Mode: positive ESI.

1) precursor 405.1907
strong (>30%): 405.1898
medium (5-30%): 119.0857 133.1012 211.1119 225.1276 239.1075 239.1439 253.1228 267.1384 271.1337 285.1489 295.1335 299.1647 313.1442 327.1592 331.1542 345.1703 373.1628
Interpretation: Ion formula C22H29O7+; adduct and structure open. Eluted at 9.2 min.
Annotated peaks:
  119.0857: C9H11+
  133.1012: C10H13+
  211.1119: C15H15O+
  225.1276: C16H17O+
  239.1075: C16H15O2+
  239.1439: C17H19O+
  253.1228: C17H17O2+
  267.1384: C18H19O2+
  271.1337: C17H19O3+
  285.1489: C18H21O3+
  295.1335: C19H19O3+
  299.1647: C19H23O3+
  313.1442: C19H21O4+ (C3H8O3 lost)
  327.1592: C20H23O4+ (C2H6O3 lost)
  331.1542: C19H23O5+ (C3H6O2 lost)
  345.1703: C20H25O5+ (C2H4O2 lost)
  405.1898: C22H29O7+ precursor

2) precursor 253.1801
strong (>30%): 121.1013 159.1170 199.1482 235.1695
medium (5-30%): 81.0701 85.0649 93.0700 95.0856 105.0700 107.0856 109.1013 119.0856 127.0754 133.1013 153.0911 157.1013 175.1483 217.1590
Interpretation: Ion formula C15H25O3+; adduct and structure open. Eluted at 9.3 min.
Annotated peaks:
  81.0701: C6H9+
  85.0649: C5H9O+
  93.0700: C7H9+
  95.0856: C7H11+
  105.0700: C8H9+
  107.0856: C8H11+
  109.1013: C8H13+
  119.0856: C9H11+
  121.1013: C9H13+
  127.0754: C7H11O2+
  133.1013: C10H13+
  153.0911: C9H13O2+
  157.1013: C12H13+ (C3H12O3 lost)
  159.1170: C12H15+ (C3H10O3 lost)
  175.1483: C13H19+ (C2H6O3 lost)
  199.1482: C15H19+ (3 H2O lost)
  217.1590: C15H21O+ (2 H2O lost)
  235.1695: C15H23O2+ (H2O lost)

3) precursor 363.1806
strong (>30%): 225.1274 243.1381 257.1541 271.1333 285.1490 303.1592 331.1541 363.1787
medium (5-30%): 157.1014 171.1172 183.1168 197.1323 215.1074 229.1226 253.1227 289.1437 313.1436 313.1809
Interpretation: Ion formula C20H27O6+; adduct and structure open. Eluted at 9.3 min.
Annotated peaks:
  157.1014: C12H13+
  171.1172: C13H15+
  183.1168: C14H15+
  197.1323: C15H17+
  215.1074: C14H15O2+
  225.1274: C16H17O+
  229.1226: C15H17O2+
  243.1381: C16H19O2+
  253.1227: C17H17O2+
  257.1541: C17H21O2+
  271.1333: C17H19O3+ (C3H8O3 lost)
  285.1490: C18H21O3+ (C2H6O3 lost)
  289.1437: C17H21O4+ (C3H6O2 lost)
  303.1592: C18H23O4+ (C2H4O2 lost)
  313.1436: C19H21O4+ (CH6O2 lost)
  331.1541: C19H23O5+ (CH4O lost)
  363.1787: C20H27O6+ precursor

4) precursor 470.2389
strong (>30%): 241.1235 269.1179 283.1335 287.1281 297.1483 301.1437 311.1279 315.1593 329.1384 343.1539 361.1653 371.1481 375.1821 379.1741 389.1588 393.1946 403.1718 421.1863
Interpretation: Likely formula C23H32O9 ([M+NH4]+, ion C23H36NO9+). Eluted at 9.3 min.
Annotated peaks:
  241.1235: C16H17O2+
  343.1539: C20H23O5+
  361.1653: C20H25O6+
  389.1588: C21H25O7+ (C2H11NO2 lost)
  421.1863: C22H29O8+ (CH7NO lost)

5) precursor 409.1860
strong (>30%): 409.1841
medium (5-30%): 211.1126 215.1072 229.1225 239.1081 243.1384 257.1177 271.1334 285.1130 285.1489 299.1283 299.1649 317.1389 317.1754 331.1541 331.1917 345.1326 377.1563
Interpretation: Likely formula C21H28O8 ([M+H]+, ion C21H29O8+). Eluted at 9.3 min.
Annotated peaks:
  211.1126: C15H15O+
  215.1072: C14H15O2+
  229.1225: C15H17O2+
  243.1384: C16H19O2+
  257.1177: C16H17O3+
  271.1334: C17H19O3+
  285.1489: C18H21O3+
  299.1283: C18H19O4+
  299.1649: C19H23O3+
  317.1389: C18H21O5+ (C3H8O3 lost)
  317.1754: C19H25O4+ (C2H4O4 lost)
  331.1541: C19H23O5+ (C2H6O3 lost)
  331.1917: C20H27O4+ (CH2O4 lost)
  345.1326: C19H21O6+ (C2H8O2 lost)
  409.1841: C21H29O8+ precursor

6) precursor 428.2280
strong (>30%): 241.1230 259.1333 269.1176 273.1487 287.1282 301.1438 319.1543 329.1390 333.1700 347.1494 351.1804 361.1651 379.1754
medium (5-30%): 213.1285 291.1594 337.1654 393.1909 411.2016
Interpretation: Likely formula C21H30O8 ([M+NH4]+, ion C21H34NO8+). Eluted at 9.3 min.
Annotated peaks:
  213.1285: C15H17O+
  291.1594: C17H23O4+
  301.1438: C18H21O4+
  319.1543: C18H23O5+
  329.1390: C19H21O5+ (C2H13NO3 lost)
  333.1700: C19H25O5+ (C2H9NO3 lost)
  337.1654: C18H25O6+ (C3H9NO2 lost)
  347.1494: C19H23O6+ (C2H11NO2 lost)
  351.1804: C19H27O6+ (C2H7NO2 lost)
  361.1651: C20H25O6+ (CH9NO2 lost)
  379.1754: C20H27O7+ (CH7NO lost)
  393.1909: C21H29O7+ (H2O + NH3 lost)
  411.2016: C21H31O8+ (NH3 lost)

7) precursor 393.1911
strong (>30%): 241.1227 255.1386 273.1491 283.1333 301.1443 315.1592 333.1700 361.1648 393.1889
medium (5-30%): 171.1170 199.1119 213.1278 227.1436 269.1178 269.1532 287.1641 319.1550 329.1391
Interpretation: Ion formula C21H29O7+; adduct and structure open. Eluted at 9.4 min.
Annotated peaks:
  171.1170: C13H15+
  199.1119: C14H15O+
  213.1278: C15H17O+
  227.1436: C16H19O+
  241.1227: C16H17O2+
  255.1386: C17H19O2+
  269.1532: C18H21O2+
  273.1491: C17H21O3+
  283.1333: C18H19O3+
  287.1641: C18H23O3+
  301.1443: C18H21O4+ (C3H8O3 lost)
  315.1592: C19H23O4+ (C2H6O3 lost)
  319.1550: C18H23O5+ (C3H6O2 lost)
  329.1391: C19H21O5+ (C2H8O2 lost)
  333.1700: C19H25O5+ (C2H4O2 lost)
  361.1648: C20H25O6+ (CH4O lost)
  393.1889: C21H29O7+ precursor

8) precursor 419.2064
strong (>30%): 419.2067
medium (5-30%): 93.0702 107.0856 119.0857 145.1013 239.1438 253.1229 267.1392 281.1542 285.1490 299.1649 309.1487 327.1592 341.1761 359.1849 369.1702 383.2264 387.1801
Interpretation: Ion formula C23H31O7+; adduct and structure open. Eluted at 9.4 min.
Annotated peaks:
  93.0702: C7H9+
  107.0856: C8H11+
  119.0857: C9H11+
  145.1013: C11H13+
  239.1438: C17H19O+
  253.1229: C17H17O2+
  267.1392: C18H19O2+
  281.1542: C19H21O2+
  285.1490: C18H21O3+
  299.1649: C19H23O3+
  309.1487: C20H21O3+
  327.1592: C20H23O4+ (C3H8O3 lost)
  341.1761: C21H25O4+ (C2H6O3 lost)
  359.1849: C21H27O5+ (C2H4O2 lost)
  369.1702: C22H25O5+ (CH6O2 lost)
  387.1801: C22H27O6+ (CH4O lost)
  419.2067: C23H31O7+ precursor

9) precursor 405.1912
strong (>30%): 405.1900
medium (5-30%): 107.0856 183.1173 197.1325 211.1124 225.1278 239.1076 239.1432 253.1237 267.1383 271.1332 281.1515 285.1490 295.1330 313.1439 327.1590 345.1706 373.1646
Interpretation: Ion formula C22H29O7+; adduct and structure open. Eluted at 9.5 min.
Annotated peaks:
  107.0856: C8H11+
  183.1173: C14H15+
  197.1325: C15H17+
  211.1124: C15H15O+
  225.1278: C16H17O+
  239.1076: C16H15O2+
  239.1432: C17H19O+
  267.1383: C18H19O2+
  271.1332: C17H19O3+
  285.1490: C18H21O3+
  295.1330: C19H19O3+
  313.1439: C19H21O4+ (C3H8O3 lost)
  327.1590: C20H23O4+ (C2H6O3 lost)
  345.1706: C20H25O5+ (C2H4O2 lost)
  373.1646: C21H25O6+ (CH4O lost)
  405.1900: C22H29O7+ precursor

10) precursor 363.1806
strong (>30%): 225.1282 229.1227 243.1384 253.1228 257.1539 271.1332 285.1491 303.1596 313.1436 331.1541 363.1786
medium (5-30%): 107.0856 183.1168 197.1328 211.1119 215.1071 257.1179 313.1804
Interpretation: Ion formula C20H27O6+; adduct and structure open. Eluted at 9.5 min.
Annotated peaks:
  107.0856: C8H11+
  183.1168: C14H15+
  197.1328: C15H17+
  211.1119: C15H15O+
  215.1071: C14H15O2+
  225.1282: C16H17O+
  229.1227: C15H17O2+
  243.1384: C16H19O2+
  253.1228: C17H17O2+
  257.1179: C16H17O3+
  257.1539: C17H21O2+
  271.1332: C17H19O3+ (C3H8O3 lost)
  285.1491: C18H21O3+ (C2H6O3 lost)
  303.1596: C18H23O4+ (C2H4O2 lost)
  313.1436: C19H21O4+ (CH6O2 lost)
  331.1541: C19H23O5+ (CH4O lost)
  363.1786: C20H27O6+ precursor

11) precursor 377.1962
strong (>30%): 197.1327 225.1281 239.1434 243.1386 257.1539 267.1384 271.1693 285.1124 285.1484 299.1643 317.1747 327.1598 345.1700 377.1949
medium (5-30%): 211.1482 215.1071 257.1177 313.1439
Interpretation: Ion formula C21H29O6+; adduct and structure open. Eluted at 9.6 min.
Annotated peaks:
  197.1327: C15H17+
  211.1482: C16H19+
  215.1071: C14H15O2+
  225.1281: C16H17O+
  239.1434: C17H19O+
  243.1386: C16H19O2+
  257.1177: C16H17O3+
  257.1539: C17H21O2+
  267.1384: C18H19O2+
  271.1693: C18H23O2+
  285.1484: C18H21O3+ (C3H8O3 lost)
  299.1643: C19H23O3+ (C2H6O3 lost)
  313.1439: C19H21O4+ (C2H8O2 lost)
  317.1747: C19H25O4+ (C2H4O2 lost)
  327.1598: C20H23O4+ (CH6O2 lost)
  345.1700: C20H25O5+ (CH4O lost)
  377.1949: C21H29O6+ precursor

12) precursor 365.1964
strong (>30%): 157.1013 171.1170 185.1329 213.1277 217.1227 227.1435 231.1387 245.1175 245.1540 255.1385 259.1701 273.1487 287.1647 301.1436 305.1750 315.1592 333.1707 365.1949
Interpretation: Ion formula C20H29O6+; adduct and structure open. Eluted at 9.6 min.
Annotated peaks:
  157.1013: C12H13+
  171.1170: C13H15+
  185.1329: C14H17+
  213.1277: C15H17O+
  217.1227: C14H17O2+
  227.1435: C16H19O+
  231.1387: C15H19O2+
  245.1175: C15H17O3+
  245.1540: C16H21O2+
  255.1385: C17H19O2+
  259.1701: C17H23O2+
  273.1487: C17H21O3+ (C3H8O3 lost)
  287.1647: C18H23O3+ (C2H6O3 lost)
  301.1436: C18H21O4+ (C2H8O2 lost)
  305.1750: C18H25O4+ (C2H4O2 lost)
  315.1592: C19H23O4+ (CH6O2 lost)
  333.1707: C19H25O5+ (CH4O lost)
  365.1949: C20H29O6+ precursor

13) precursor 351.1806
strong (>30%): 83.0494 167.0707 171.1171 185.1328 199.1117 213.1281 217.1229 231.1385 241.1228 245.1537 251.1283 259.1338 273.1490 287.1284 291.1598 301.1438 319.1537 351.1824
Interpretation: Likely formula C19H26O6 ([M+H]+, ion C19H27O6+). Eluted at 9.6 min.
Annotated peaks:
  83.0494: C5H7O+
  167.0707: C9H11O3+
  171.1171: C13H15+
  185.1328: C14H17+
  199.1117: C14H15O+
  213.1281: C15H17O+
  217.1229: C14H17O2+
  231.1385: C15H19O2+
  241.1228: C16H17O2+
  245.1537: C16H21O2+
  251.1283: C14H19O4+
  259.1338: C16H19O3+ (C3H8O3 lost)
  273.1490: C17H21O3+ (C2H6O3 lost)
  287.1284: C17H19O4+ (C2H8O2 lost)
  291.1598: C17H23O4+ (C2H4O2 lost)
  301.1438: C18H21O4+ (CH6O2 lost)
  319.1537: C18H23O5+ (CH4O lost)
  351.1824: C19H27O6+ precursor

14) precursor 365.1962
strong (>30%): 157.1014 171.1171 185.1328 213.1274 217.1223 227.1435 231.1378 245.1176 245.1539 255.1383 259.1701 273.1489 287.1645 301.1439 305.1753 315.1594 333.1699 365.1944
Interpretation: Ion formula C20H29O6+; adduct and structure open. Eluted at 9.7 min.
Annotated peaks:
  157.1014: C12H13+
  171.1171: C13H15+
  185.1328: C14H17+
  213.1274: C15H17O+
  217.1223: C14H17O2+
  227.1435: C16H19O+
  231.1378: C15H19O2+
  245.1176: C15H17O3+
  245.1539: C16H21O2+
  255.1383: C17H19O2+
  259.1701: C17H23O2+
  273.1489: C17H21O3+ (C3H8O3 lost)
  287.1645: C18H23O3+ (C2H6O3 lost)
  301.1439: C18H21O4+ (C2H8O2 lost)
  305.1753: C18H25O4+ (C2H4O2 lost)
  315.1594: C19H23O4+ (CH6O2 lost)
  333.1699: C19H25O5+ (CH4O lost)
  365.1944: C20H29O6+ precursor

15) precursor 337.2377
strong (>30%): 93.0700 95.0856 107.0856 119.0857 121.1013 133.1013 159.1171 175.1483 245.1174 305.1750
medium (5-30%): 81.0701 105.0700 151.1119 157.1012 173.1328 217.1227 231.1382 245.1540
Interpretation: Ion formula C20H33O4+; adduct and structure open. Eluted at 9.7 min.
Annotated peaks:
  81.0701: C6H9+
  93.0700: C7H9+
  95.0856: C7H11+
  105.0700: C8H9+
  107.0856: C8H11+
  119.0857: C9H11+
  121.1013: C9H13+
  133.1013: C10H13+
  151.1119: C10H15O+
  157.1012: C12H13+
  159.1171: C12H15+
  173.1328: C13H17+
  175.1483: C13H19+

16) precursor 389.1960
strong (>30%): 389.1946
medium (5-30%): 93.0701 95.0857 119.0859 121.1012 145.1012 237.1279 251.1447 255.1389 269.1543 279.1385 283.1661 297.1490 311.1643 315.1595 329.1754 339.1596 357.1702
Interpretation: Ion formula C22H29O6+; adduct and structure open. Eluted at 9.8 min.
Annotated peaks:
  93.0701: C7H9+
  95.0857: C7H11+
  119.0859: C9H11+
  121.1012: C9H13+
  145.1012: C11H13+
  237.1279: C17H17O+
  255.1389: C17H19O2+
  269.1543: C18H21O2+
  279.1385: C19H19O2+
  297.1490: C19H21O3+ (C3H8O3 lost)
  311.1643: C20H23O3+ (C2H6O3 lost)
  315.1595: C19H23O4+ (C3H6O2 lost)
  329.1754: C20H25O4+ (C2H4O2 lost)
  339.1596: C21H23O4+ (CH6O2 lost)
  357.1702: C21H25O5+ (CH4O lost)
  389.1946: C22H29O6+ precursor

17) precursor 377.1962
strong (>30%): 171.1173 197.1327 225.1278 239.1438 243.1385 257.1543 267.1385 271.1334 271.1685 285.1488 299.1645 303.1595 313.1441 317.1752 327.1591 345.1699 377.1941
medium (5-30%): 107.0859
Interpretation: Ion formula C21H29O6+; adduct and structure open. Class: Prenol lipids. Eluted at 9.8 min.
Annotated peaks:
  107.0859: C8H11+
  171.1173: C13H15+
  197.1327: C15H17+
  225.1278: C16H17O+
  239.1438: C17H19O+
  243.1385: C16H19O2+
  257.1543: C17H21O2+
  267.1385: C18H19O2+
  271.1334: C17H19O3+
  285.1488: C18H21O3+ (C3H8O3 lost)
  299.1645: C19H23O3+ (C2H6O3 lost)
  303.1595: C18H23O4+ (C3H6O2 lost)
  313.1441: C19H21O4+ (C2H8O2 lost)
  317.1752: C19H25O4+ (C2H4O2 lost)
  327.1591: C20H23O4+ (CH6O2 lost)
  345.1699: C20H25O5+ (CH4O lost)
  377.1941: C21H29O6+ precursor

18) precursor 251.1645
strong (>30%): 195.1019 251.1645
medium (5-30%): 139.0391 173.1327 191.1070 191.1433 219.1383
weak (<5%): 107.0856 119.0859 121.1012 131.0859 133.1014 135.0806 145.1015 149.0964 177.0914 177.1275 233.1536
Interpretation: Likely formula C15H22O3 ([M+H]+, ion C15H23O3+). Eluted at 9.8 min.
Annotated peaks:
  107.0856: C8H11+
  121.1012: C9H13+
  131.0859: C10H11+
  133.1014: C10H13+
  135.0806: C9H11O+
  139.0391: C7H7O3+
  145.1015: C11H13+
  149.0964: C10H13O+
  173.1327: C13H17+ (C2H6O3 lost)
  177.0914: C11H13O2+ (C4H10O lost)
  177.1275: C12H17O+ (C3H6O2 lost)
  191.1070: C12H15O2+ (C3H8O lost)
  191.1433: C13H19O+ (C2H4O2 lost)
  195.1019: C11H15O3+ (C4H8 lost)
  219.1383: C14H19O2+ (CH4O lost)
  233.1536: C15H21O2+ (H2O lost)
  251.1645: C15H23O3+ precursor

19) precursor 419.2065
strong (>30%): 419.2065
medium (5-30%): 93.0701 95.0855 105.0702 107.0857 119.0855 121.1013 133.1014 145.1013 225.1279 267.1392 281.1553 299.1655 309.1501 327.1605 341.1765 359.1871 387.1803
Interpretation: Ion formula C23H31O7+; adduct and structure open. Eluted at 9.8 min.
Annotated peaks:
  93.0701: C7H9+
  95.0855: C7H11+
  105.0702: C8H9+
  107.0857: C8H11+
  119.0855: C9H11+
  121.1013: C9H13+
  133.1014: C10H13+
  145.1013: C11H13+
  225.1279: C16H17O+
  267.1392: C18H19O2+
  299.1655: C19H23O3+
  327.1605: C20H23O4+ (C3H8O3 lost)
  387.1803: C22H27O6+ (CH4O lost)
  419.2065: C23H31O7+ precursor

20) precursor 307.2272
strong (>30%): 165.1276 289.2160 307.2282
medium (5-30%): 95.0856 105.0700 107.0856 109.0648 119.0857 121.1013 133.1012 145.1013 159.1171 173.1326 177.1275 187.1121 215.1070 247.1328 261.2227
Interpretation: Ion formula C19H31O3+; adduct and structure open. Eluted at 9.8 min.
Annotated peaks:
  95.0856: C7H11+
  105.0700: C8H9+
  107.0856: C8H11+
  109.0648: C7H9O+
  119.0857: C9H11+
  121.1013: C9H13+
  133.1012: C10H13+
  145.1013: C11H13+
  159.1171: C12H15+
  165.1276: C11H17O+
  173.1326: C13H17+
  177.1275: C12H17O+
  289.2160: C19H29O2+ (H2O lost)
  307.2282: C19H31O3+ precursor
Structure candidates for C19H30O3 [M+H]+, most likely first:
  9-(3-methyl-5-pentylfuran-2-yl)non-8-enoic acid, CCCCCc1cc(C)c(C=CCCCCCCC(=O)O)o1: 0.17
  other: 0.83

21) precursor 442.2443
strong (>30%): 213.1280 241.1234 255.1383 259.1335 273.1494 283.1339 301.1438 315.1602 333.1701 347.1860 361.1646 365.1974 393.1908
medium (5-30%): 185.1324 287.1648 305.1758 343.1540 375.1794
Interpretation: Likely formula C22H32O8 ([M+NH4]+, ion C22H36NO8+). Eluted at 9.9 min.
Annotated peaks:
  185.1324: C14H17+
  213.1280: C15H17O+
  241.1234: C16H17O2+
  305.1758: C18H25O4+
  315.1602: C19H23O4+
  333.1701: C19H25O5+
  343.1540: C20H23O5+ (C2H13NO3 lost)
  347.1860: C20H27O5+ (C2H9NO3 lost)
  361.1646: C20H25O6+ (C2H11NO2 lost)
  365.1974: C20H29O6+ (C2H7NO2 lost)
  393.1908: C21H29O7+ (CH7NO lost)

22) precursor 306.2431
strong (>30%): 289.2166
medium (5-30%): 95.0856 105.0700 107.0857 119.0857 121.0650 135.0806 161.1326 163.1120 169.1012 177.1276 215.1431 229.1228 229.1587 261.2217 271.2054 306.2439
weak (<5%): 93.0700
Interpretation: Ion formula C19H32NO2+; adduct and structure open. Eluted at 10.0 min.
Annotated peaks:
  93.0700: C7H9+
  95.0856: C7H11+
  105.0700: C8H9+
  107.0857: C8H11+
  119.0857: C9H11+
  121.0650: C8H9O+
  135.0806: C9H11O+
  161.1326: C12H17+
  163.1120: C11H15O+
  177.1276: C12H17O+
  229.1587: C16H21O+ (C3H11NO lost)
  261.2217: C18H29O+ (CH3NO lost)
  271.2054: C19H27O+ (H2O + NH3 lost)
  289.2166: C19H29O2+ (NH3 lost)
  306.2439: C19H32NO2+ precursor

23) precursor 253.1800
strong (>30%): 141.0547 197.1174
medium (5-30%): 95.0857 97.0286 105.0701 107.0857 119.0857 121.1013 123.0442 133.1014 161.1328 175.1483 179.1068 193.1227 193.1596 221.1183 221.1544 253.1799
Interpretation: Likely formula C15H24O3 ([M+H]+, ion C15H25O3+). Eluted at 10.0 min.
Annotated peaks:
  95.0857: C7H11+
  97.0286: C5H5O2+
  105.0701: C8H9+
  107.0857: C8H11+
  119.0857: C9H11+
  121.1013: C9H13+
  123.0442: C7H7O2+
  133.1014: C10H13+
  141.0547: C7H9O3+
  161.1328: C12H17+ (C3H8O3 lost)
  175.1483: C13H19+ (C2H6O3 lost)
  179.1068: C11H15O2+ (C4H10O lost)
  193.1227: C12H17O2+ (C3H8O lost)
  193.1596: C13H21O+ (C2H4O2 lost)
  197.1174: C11H17O3+ (C4H8 lost)
  221.1544: C14H21O2+ (CH4O lost)
  253.1799: C15H25O3+ precursor

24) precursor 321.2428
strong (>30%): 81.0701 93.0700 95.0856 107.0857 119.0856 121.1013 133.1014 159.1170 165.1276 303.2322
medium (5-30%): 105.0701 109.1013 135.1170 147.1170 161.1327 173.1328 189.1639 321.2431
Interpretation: Ion formula C20H33O3+; adduct and structure open. Eluted at 10.0 min.
Annotated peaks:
  81.0701: C6H9+
  93.0700: C7H9+
  95.0856: C7H11+
  105.0701: C8H9+
  107.0857: C8H11+
  109.1013: C8H13+
  119.0856: C9H11+
  121.1013: C9H13+
  133.1014: C10H13+
  135.1170: C10H15+
  147.1170: C11H15+
  159.1170: C12H15+
  161.1327: C12H17+
  165.1276: C11H17O+
  173.1328: C13H17+
  189.1639: C14H21+
  303.2322: C20H31O2+ (H2O lost)
  321.2431: C20H33O3+ precursor

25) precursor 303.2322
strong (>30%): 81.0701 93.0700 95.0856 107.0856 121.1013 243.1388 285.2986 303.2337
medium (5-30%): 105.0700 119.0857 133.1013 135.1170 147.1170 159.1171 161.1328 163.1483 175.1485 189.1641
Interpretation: Ion formula C20H31O2+; adduct and structure open. Eluted at 10.0 min.
Annotated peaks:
  81.0701: C6H9+
  93.0700: C7H9+
  95.0856: C7H11+
  105.0700: C8H9+
  107.0856: C8H11+
  119.0857: C9H11+
  121.1013: C9H13+
  133.1013: C10H13+
  135.1170: C10H15+
  147.1170: C11H15+
  159.1171: C12H15+
  161.1328: C12H17+
  163.1483: C12H19+
  175.1485: C13H19+
  189.1641: C14H21+
  303.2337: C20H31O2+ precursor

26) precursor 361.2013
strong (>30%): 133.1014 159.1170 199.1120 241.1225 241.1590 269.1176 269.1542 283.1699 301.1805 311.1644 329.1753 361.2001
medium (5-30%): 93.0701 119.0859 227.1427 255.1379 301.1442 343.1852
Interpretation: Ion formula C21H29O5+; adduct and structure open. Eluted at 10.0 min.
Annotated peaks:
  93.0701: C7H9+
  119.0859: C9H11+
  133.1014: C10H13+
  159.1170: C12H15+
  199.1120: C14H15O+
  227.1427: C16H19O+
  241.1225: C16H17O2+
  241.1590: C17H21O+
  255.1379: C17H19O2+
  269.1542: C18H21O2+ (C3H8O3 lost)
  283.1699: C19H23O2+ (C2H6O3 lost)
  301.1442: C18H21O4+ (C3H8O lost)
  301.1805: C19H25O3+ (C2H4O2 lost)
  311.1644: C20H23O3+ (CH6O2 lost)
  329.1753: C20H25O4+ (CH4O lost)
  361.2001: C21H29O5+ precursor

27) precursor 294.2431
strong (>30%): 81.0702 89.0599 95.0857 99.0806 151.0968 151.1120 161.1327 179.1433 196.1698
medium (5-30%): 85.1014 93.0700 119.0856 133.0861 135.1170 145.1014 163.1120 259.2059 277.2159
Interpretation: Ion formula C18H32NO2+; adduct and structure open. Eluted at 10.0 min.
Annotated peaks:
  81.0702: C6H9+
  85.1014: C6H13+
  93.0700: C7H9+
  95.0857: C7H11+
  99.0806: C6H11O+
  119.0856: C9H11+
  135.1170: C10H15+
  145.1014: C11H13+
  151.1120: C10H15O+
  161.1327: C12H17+
  163.1120: C11H15O+
  179.1433: C12H19O+
  196.1698: C12H22NO+ (C6H10O lost)
  259.2059: C18H27O+ (H2O + NH3 lost)
  277.2159: C18H29O2+ (NH3 lost)

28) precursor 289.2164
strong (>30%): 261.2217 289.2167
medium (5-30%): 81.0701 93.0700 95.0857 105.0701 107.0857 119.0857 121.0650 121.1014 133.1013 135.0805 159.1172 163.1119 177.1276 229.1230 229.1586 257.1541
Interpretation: Ion formula C19H29O2+; adduct and structure open. Eluted at 10.1 min.
Annotated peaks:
  81.0701: C6H9+
  93.0700: C7H9+
  95.0857: C7H11+
  105.0701: C8H9+
  107.0857: C8H11+
  119.0857: C9H11+
  121.0650: C8H9O+
  121.1014: C9H13+
  133.1013: C10H13+
  135.0805: C9H11O+
  159.1172: C12H15+
  163.1119: C11H15O+
  177.1276: C12H17O+
  229.1586: C16H21O+ (C3H8O lost)
  261.2217: C18H29O+ (CO lost)
  289.2167: C19H29O2+ precursor

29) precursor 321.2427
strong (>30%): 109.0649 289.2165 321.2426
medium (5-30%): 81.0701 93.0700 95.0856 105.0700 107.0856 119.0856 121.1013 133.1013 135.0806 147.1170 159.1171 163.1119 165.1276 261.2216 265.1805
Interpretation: Ion formula C20H33O3+; adduct and structure open. Eluted at 10.1 min.
Annotated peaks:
  81.0701: C6H9+
  93.0700: C7H9+
  95.0856: C7H11+
  105.0700: C8H9+
  107.0856: C8H11+
  109.0649: C7H9O+
  119.0856: C9H11+
  121.1013: C9H13+
  133.1013: C10H13+
  135.0806: C9H11O+
  147.1170: C11H15+
  159.1171: C12H15+
  163.1119: C11H15O+
  165.1276: C11H17O+
  261.2216: C18H29O+ (C2H4O2 lost)
  265.1805: C16H25O3+ (C4H8 lost)
  289.2165: C19H29O2+ (CH4O lost)
  321.2426: C20H33O3+ precursor

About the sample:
Source given for the study: environmental samples
Mass spectrometer: Q Exactive
Extract: solid phase extraction (PPL), methanol
Setting: Station M
Method: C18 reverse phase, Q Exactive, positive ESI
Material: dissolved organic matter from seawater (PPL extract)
Study: Lab ETNP 2017 and 2018
Accession: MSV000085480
